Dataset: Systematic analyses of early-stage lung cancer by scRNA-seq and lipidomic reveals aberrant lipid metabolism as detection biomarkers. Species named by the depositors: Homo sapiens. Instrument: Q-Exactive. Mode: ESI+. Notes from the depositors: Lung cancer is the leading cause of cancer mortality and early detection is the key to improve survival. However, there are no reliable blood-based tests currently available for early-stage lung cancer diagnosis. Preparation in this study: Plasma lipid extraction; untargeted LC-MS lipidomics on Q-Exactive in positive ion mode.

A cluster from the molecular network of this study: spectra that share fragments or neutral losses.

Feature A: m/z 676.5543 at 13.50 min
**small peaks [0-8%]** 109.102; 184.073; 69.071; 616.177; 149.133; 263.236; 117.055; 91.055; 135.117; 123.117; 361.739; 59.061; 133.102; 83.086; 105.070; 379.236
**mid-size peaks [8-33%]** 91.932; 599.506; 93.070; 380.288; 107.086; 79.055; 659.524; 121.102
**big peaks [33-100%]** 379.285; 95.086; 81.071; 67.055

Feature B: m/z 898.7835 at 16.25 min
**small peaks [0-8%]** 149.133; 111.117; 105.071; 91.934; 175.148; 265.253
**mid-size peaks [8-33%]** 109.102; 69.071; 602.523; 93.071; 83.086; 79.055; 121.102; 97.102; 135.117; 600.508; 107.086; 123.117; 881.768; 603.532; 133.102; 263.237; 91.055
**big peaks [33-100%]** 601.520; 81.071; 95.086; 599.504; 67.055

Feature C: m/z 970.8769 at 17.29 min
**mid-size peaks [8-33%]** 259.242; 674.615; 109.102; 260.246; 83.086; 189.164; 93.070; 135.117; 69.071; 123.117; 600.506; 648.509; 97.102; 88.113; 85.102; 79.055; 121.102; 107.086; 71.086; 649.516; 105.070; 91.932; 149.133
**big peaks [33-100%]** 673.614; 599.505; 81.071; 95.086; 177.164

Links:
C vs B: delta m/z 72.093, +C5H12
B vs A: delta m/z 222.229, +C16H30

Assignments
B: Lipid: TG 54:5 (C57H100O6, [M+NH4]+).
C: Ion formula C62H116NO6+; adduct and structure open. Likely class: Glycerolipids.
A: Assigned ions: 379.285 C23H39O4+, 95.086 C7H11+, 81.071 C6H9+, 67.055 C5H7+. C41H74NO6+; most likely C41H70O6 as [M+NH4]+. No structure assigned. Likely class: Glycerolipids.
